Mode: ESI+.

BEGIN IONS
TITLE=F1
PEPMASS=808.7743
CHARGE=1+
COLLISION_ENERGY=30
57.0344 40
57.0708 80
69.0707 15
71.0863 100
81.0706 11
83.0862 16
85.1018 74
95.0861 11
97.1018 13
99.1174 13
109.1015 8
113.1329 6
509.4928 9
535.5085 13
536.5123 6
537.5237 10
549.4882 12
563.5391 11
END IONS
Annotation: Likely formula C51H98O5 ([M+NH4]+, ion C51H102NO5+). Elutes at 718 s.
Peak formulas, by exact mass: 57.0344 C3H5O+ | 57.0708 C4H9+ | 69.0707 C5H9+ | 71.0863 C5H11+ | 81.0706 C6H9+ | 83.0862 C6H11+ | 85.1018 C6H13+ | 95.0861 C7H11+ | 97.1018 C7H13+ | 99.1174 C7H15+ | 109.1015 C8H13+ | 113.1329 C8H17+

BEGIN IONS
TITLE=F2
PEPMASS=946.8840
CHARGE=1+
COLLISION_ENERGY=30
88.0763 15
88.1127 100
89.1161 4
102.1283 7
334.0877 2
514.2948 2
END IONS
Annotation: Ion formula C60H116NO6+; adduct and structure open. Likely class: Glycerolipids. Elutes at 713 s.

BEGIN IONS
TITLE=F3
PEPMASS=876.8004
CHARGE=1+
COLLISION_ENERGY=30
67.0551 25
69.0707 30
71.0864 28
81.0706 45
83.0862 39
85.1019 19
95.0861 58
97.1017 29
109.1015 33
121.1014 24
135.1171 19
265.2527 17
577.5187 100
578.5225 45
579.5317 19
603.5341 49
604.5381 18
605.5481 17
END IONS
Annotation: [M+NH4]+ of TG 52:2, C55H102O6 (rule-based lipid annotation). Elutes at 716 s.
Peak formulas, by exact mass: 67.0551 C5H7+ | 69.0707 C5H9+ | 71.0864 C5H11+ | 81.0706 C6H9+ | 83.0862 C6H11+ | 85.1019 C6H13+ | 95.0861 C7H11+ | 97.1017 C7H13+ | 109.1015 C8H13+ | 121.1014 C9H13+ | 135.1171 C10H15+ | 265.2527 C18H33O+

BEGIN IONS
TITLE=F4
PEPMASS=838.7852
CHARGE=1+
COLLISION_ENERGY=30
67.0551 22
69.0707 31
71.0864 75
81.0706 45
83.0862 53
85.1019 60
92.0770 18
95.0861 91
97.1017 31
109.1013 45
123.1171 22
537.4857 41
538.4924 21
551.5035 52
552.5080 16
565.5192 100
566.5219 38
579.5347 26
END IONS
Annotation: Lipid: TG 49:0 (C52H100O6, [M+NH4]+). Sum composition; the individual chains are not resolved. Elutes at 714 s.
Peak formulas, by exact mass: 67.0551 C5H7+ | 69.0707 C5H9+ | 71.0864 C5H11+ | 81.0706 C6H9+ | 83.0862 C6H11+ | 85.1019 C6H13+ | 95.0861 C7H11+ | 97.1017 C7H13+ | 109.1013 C8H13+ | 123.1171 C9H15+

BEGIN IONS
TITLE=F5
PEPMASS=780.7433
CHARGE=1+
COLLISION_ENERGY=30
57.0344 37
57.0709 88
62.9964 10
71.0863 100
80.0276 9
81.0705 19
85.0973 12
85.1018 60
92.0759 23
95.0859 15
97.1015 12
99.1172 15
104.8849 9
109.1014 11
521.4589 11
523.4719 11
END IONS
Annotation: Likely formula C49H94O5 ([M+NH4]+, ion C49H98NO5+). Elutes at 714 s.
Peak formulas, by exact mass: 57.0344 C3H5O+ | 57.0709 C4H9+ | 71.0863 C5H11+ | 81.0705 C6H9+ | 85.1018 C6H13+ | 95.0859 C7H11+ | 97.1015 C7H13+ | 99.1172 C7H15+ | 109.1014 C8H13+

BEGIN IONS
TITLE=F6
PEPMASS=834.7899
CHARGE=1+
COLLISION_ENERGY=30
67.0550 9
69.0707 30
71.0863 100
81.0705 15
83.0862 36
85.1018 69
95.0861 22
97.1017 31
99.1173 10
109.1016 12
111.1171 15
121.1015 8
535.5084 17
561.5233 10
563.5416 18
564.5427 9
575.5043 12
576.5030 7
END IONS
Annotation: Likely formula C53H100O5 ([M+NH4]+, ion C53H104NO5+). Elutes at 718 s.
Peak formulas, by exact mass: 67.0550 C5H7+ | 69.0707 C5H9+ | 71.0863 C5H11+ | 81.0705 C6H9+ | 83.0862 C6H11+ | 85.1018 C6H13+ | 95.0861 C7H11+ | 97.1017 C7H13+ | 99.1173 C7H15+ | 109.1016 C8H13+ | 111.1171 C8H15+ | 121.1015 C9H13+ | 563.5416 C37H71O3+

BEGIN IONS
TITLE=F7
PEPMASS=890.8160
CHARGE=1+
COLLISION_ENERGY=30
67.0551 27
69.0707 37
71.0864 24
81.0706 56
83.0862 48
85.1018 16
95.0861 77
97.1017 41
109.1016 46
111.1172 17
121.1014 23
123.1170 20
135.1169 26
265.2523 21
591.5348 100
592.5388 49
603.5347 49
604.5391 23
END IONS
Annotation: triacylglycerol; TG 53:2; C56H104O6; [M+NH4]+. Elutes at 714 s.
Peak formulas, by exact mass: 67.0551 C5H7+ | 69.0707 C5H9+ | 71.0864 C5H11+ | 81.0706 C6H9+ | 83.0862 C6H11+ | 85.1018 C6H13+ | 95.0861 C7H11+ | 97.1017 C7H13+ | 109.1016 C8H13+ | 111.1172 C8H15+ | 121.1014 C9H13+ | 123.1170 C9H15+ | 135.1169 C10H15+

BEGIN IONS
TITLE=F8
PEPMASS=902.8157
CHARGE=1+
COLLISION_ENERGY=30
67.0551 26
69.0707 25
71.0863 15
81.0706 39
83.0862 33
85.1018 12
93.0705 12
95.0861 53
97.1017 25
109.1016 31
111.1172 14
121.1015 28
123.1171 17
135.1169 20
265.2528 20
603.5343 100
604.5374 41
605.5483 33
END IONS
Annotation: triacylglycerol; TG 54:3; C57H104O6; [M+NH4]+. Sum composition; the individual chains are not resolved. Elutes at 716 s.
Peak formulas, by exact mass: 67.0551 C5H7+ | 69.0707 C5H9+ | 71.0863 C5H11+ | 81.0706 C6H9+ | 83.0862 C6H11+ | 85.1018 C6H13+ | 93.0705 C7H9+ | 95.0861 C7H11+ | 97.1017 C7H13+ | 109.1016 C8H13+ | 111.1172 C8H15+ | 121.1015 C9H13+ | 123.1171 C9H15+ | 135.1169 C10H15+ | 265.2528 C18H33O+

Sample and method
Organism: Homo sapiens
Acquired on: Thermo Q Exactive Orbitrap
Material: cultured cells
Genotype: IFITM3 overexpression
Strain: THP1
Sample: chromatography: Reversed phase; ACQUITY UPLC HSS T3 (150 x 2.1mm,1.8um); group: THP1 Oe-IFITM3
Project: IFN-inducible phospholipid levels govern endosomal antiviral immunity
